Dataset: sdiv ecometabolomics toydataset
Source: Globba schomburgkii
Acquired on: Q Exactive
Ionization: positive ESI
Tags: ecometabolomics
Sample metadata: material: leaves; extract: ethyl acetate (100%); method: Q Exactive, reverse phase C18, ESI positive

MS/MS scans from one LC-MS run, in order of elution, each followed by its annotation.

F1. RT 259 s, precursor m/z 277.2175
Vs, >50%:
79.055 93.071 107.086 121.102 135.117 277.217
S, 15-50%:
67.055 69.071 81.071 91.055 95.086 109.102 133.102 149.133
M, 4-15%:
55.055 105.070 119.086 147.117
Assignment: Ion formula C18H29O2+; adduct and structure open.

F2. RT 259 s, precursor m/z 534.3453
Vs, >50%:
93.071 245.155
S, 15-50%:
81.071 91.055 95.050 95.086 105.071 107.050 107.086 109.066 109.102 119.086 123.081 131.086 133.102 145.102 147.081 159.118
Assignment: C30H48NO7+; most likely C30H44O7 as [M+NH4]+. No structure assigned.

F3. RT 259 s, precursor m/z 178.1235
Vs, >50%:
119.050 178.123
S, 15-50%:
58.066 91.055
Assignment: Ion formula C11H16NO+; adduct and structure open. Class: Benzene and substituted derivatives.
Possible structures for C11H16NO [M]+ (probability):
34% (3-formylphenyl)methyl-trimethylazanium, C[N+](C)(C)Cc1cccc(C=O)c1
27% (2-formylphenyl)methyl-trimethylazanium, C[N+](C)(C)Cc1ccccc1C=O
16% trimethyl(phenacyl)azanium, C[N+](C)(C)CC(=O)c1ccccc1
4% (4-formylphenyl)methyl-trimethylazanium, C[N+](C)(C)Cc1ccc(C=O)cc1
19% none of these

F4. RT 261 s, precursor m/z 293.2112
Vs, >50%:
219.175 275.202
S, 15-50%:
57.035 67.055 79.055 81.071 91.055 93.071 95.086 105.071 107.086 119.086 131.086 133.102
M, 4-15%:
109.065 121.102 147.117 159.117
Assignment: Ion formula C18H29O3+; adduct and structure open.

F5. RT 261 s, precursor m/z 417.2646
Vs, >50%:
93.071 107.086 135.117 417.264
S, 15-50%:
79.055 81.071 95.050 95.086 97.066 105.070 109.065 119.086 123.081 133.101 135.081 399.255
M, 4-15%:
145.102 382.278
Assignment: Ion formula C25H37O5+; adduct and structure open.

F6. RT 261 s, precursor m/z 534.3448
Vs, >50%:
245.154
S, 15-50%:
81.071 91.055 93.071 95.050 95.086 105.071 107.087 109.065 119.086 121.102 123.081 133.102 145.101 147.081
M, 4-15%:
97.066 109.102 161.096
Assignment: C30H48NO7+; most likely C30H44O7 as [M+NH4]+. No structure assigned.

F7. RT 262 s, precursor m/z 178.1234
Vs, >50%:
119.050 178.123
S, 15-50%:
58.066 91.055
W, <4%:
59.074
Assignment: Ion formula C11H16NO+; adduct and structure open. Class: Benzene and substituted derivatives.
Possible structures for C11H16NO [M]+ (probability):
34% (3-formylphenyl)methyl-trimethylazanium, C[N+](C)(C)Cc1cccc(C=O)c1
27% (2-formylphenyl)methyl-trimethylazanium, C[N+](C)(C)Cc1ccccc1C=O
16% trimethyl(phenacyl)azanium, C[N+](C)(C)CC(=O)c1ccccc1
4% (4-formylphenyl)methyl-trimethylazanium, C[N+](C)(C)Cc1ccc(C=O)cc1
19% none of these

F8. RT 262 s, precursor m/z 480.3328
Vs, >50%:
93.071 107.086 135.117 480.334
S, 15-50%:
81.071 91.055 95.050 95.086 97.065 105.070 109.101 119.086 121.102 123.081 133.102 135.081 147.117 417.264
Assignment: Ion formula C27H46NO6+; adduct and structure open.

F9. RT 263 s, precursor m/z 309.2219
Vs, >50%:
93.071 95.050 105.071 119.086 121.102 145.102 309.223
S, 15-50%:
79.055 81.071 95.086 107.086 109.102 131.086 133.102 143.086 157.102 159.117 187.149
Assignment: Ion formula C22H29O+; adduct and structure open.
Possible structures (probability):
19% CC(C=CC=C(C)C=CC1C(C)=CC(O)CC1(C)C)=CC=CC=O as [M+H-H2O]+
11% CC(C=CC=C(C)C=CC=CC1=C(C)C=CCC1(C)C)=CC=O as [M+H]+
4% 2,6,11,15-tetramethyloctadeca-2,4,6,8,10,12,14,16-octaenal, CC=CC(C)=CC=CC(C)=CC=CC=C(C)C=CC=C(C)C=O as [M+H]+
66% none of these

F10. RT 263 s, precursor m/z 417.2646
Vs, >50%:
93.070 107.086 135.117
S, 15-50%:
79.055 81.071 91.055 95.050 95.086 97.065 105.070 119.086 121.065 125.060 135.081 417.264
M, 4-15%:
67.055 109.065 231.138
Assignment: Ion formula C25H37O5+; adduct and structure open. Possibly an in-source product of F8.

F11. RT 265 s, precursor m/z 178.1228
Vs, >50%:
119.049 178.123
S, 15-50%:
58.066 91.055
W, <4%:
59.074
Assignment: Ion formula C11H16NO+; adduct and structure open. Class: Benzene and substituted derivatives.
Possible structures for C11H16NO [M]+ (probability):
34% (3-formylphenyl)methyl-trimethylazanium, C[N+](C)(C)Cc1cccc(C=O)c1
27% (2-formylphenyl)methyl-trimethylazanium, C[N+](C)(C)Cc1ccccc1C=O
16% trimethyl(phenacyl)azanium, C[N+](C)(C)CC(=O)c1ccccc1
4% (4-formylphenyl)methyl-trimethylazanium, C[N+](C)(C)Cc1ccc(C=O)cc1
19% none of these

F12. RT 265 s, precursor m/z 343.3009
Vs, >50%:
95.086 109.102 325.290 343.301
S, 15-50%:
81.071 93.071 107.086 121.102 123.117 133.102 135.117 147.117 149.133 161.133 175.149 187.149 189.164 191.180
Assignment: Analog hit: 24(S)-hydroxycholesterol | CC(C)C(O)CCC(C)C1CCC2C3CC=C4CC(O)CCC4(C)C3CCC12C | [M+H-H2O]+ | delta -42.0470 | -C3H6. That gives C24H39O+. The formula is firmer than the structure.

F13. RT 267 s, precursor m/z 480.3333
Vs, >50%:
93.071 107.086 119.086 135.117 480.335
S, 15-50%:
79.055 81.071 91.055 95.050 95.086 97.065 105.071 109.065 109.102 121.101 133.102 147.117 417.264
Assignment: Ion formula C27H46NO6+; adduct and structure open.

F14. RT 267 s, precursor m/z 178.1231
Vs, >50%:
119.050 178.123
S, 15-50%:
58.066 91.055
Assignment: Ion formula C11H16NO+; adduct and structure open. Class: Benzene and substituted derivatives.
Possible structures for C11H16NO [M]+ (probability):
34% (3-formylphenyl)methyl-trimethylazanium, C[N+](C)(C)Cc1cccc(C=O)c1
27% (2-formylphenyl)methyl-trimethylazanium, C[N+](C)(C)Cc1ccccc1C=O
16% trimethyl(phenacyl)azanium, C[N+](C)(C)CC(=O)c1ccccc1
4% (4-formylphenyl)methyl-trimethylazanium, C[N+](C)(C)Cc1ccc(C=O)cc1
19% none of these

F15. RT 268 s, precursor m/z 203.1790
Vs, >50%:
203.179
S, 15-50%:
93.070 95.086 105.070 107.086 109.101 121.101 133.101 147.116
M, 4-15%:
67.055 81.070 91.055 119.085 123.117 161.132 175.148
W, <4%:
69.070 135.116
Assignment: Ion formula C15H23+; adduct and structure open.

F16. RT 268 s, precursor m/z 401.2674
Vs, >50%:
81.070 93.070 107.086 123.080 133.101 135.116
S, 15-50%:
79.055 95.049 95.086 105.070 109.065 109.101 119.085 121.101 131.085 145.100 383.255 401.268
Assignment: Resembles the [M+H]+ spectrum of a known compound (CC1(C(=O)O)CCC2(C)CCC3(C)C(=C2C1)CC(=O)C1C2(C)CCC(=O)C(C)(C)C2CCC13C, m/z 469.3312); the precursor differs by -C5H8. Likely C25H36O4, observed as [M+H]+. The link is tentative.

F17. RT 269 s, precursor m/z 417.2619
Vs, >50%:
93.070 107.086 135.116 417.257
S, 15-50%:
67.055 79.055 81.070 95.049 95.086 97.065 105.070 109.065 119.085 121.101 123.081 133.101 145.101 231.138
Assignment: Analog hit: Oxprenoate | CCCC1CC2=CC(=O)CCC2(C)C2CCC3(C)C(CCC3(O)CCC(=O)O)C12 | [M+H]+ | delta +13.9793 | +O -H2. That gives C25H36O5 ([M+H]+). The scaffold is a hypothesis. May be an in-source fragment of F13.

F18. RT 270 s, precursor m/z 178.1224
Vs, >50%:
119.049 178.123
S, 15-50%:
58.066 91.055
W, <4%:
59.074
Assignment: Ion formula C11H16NO+; adduct and structure open. Class: Benzene and substituted derivatives.
Possible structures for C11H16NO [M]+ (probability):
34% (3-formylphenyl)methyl-trimethylazanium, C[N+](C)(C)Cc1cccc(C=O)c1
27% (2-formylphenyl)methyl-trimethylazanium, C[N+](C)(C)Cc1ccccc1C=O
16% trimethyl(phenacyl)azanium, C[N+](C)(C)CC(=O)c1ccccc1
4% (4-formylphenyl)methyl-trimethylazanium, C[N+](C)(C)Cc1ccc(C=O)cc1
19% none of these

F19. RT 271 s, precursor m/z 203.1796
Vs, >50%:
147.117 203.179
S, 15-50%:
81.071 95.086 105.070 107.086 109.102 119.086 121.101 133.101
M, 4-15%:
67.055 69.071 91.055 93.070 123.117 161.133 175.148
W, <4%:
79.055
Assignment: Ion formula C15H23+; adduct and structure open.

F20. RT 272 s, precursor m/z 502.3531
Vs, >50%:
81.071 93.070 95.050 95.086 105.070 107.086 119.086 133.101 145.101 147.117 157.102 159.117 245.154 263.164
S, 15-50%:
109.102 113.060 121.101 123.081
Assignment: Tentative composition C30H48NO5+.
